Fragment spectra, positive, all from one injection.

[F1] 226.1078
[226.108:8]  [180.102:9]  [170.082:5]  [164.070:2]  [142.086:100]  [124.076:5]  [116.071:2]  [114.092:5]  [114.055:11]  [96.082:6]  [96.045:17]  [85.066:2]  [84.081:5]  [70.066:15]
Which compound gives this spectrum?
Ion C11H16NO4+, likely [M+H]+ of C11H15NO4; structure open. Class: Carboxylic acids and derivatives. RT = 22 s.
Possible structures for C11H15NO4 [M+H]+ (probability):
- C#CCOC(C)C(=O)N1CCCC1C(=O)O (in silico), p=14%
- 2-O-ethyl 1-O-prop-2-ynyl pyrrolidine-1,2-dicarboxylate, C#CCOC(=O)N1CCCC1C(=O)OCC, p=4%
- something else, p=82%
Peaks:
- 70.066: C4H8N+
- 84.081: C5H10N+
- 96.045: C5H6NO+
- 96.082: C6H10N+
- 114.055: C5H8NO2+
- 114.092: C6H12NO+
- 124.076: C7H10NO+
- 142.086: C7H12NO2+ (loss of C4H4O2)
- 170.082: C8H12NO3+ (loss of C3H4O)
- 180.102: C10H14NO2+ (loss of CH2O2)
- 226.108: precursor

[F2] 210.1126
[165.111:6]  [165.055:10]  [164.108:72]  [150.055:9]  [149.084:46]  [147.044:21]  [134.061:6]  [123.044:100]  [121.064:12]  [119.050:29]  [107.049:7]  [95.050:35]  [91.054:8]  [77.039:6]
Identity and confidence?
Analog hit: Tyrosine | NC(Cc1ccc(O)cc1)C(=O)O | [M+H]+ | delta +28.0313 | +C2H4. Formula C11H15NO3, [M+H]+. Treat the relationship as a lead only. RT = 24 s.
Peaks:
- 77.039: C6H5+
- 91.054: C7H7+
- 95.050: C6H7O+
- 107.049: C7H7O+
- 119.050: C8H7O+ (loss of C3H9NO2)
- 123.044: C7H7O2+ (loss of C4H9NO)
- 147.044: C9H7O2+ (loss of C2H9NO)
- 164.108: C10H14NO+ (loss of CH2O2)
- 165.055: C9H9O3+ (loss of C2H7N)

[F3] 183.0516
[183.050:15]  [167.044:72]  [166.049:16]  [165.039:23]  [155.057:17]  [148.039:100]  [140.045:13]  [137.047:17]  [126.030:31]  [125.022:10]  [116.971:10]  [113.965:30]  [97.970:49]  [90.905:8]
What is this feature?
Ion C6H7N4O3+, likely [M+H]+ of C6H6N4O3; structure open. RT = 30 s.
Possible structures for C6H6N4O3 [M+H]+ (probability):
- 9-Methyluric acid, Cn1c(=O)[nH]c2c(=O)[nH]c(=O)[nH]c21, p=27%
- O=c1[nH]cc([NH+]([O-])O)c2nc[nH]c12, p=10%
- something else, p=63%
Peaks:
- 126.030: C4H4N3O2+ (loss of C2H3NO)
- 137.047: C5H5N4O+ (loss of CH2O2)
- 140.045: C5H6N3O2+ (loss of HNCO)
- 148.039: C6H4N4O+•
- 155.057: C5H7N4O2+ (loss of CO)
- 166.049: C6H6N4O2+•
- 183.050: precursor
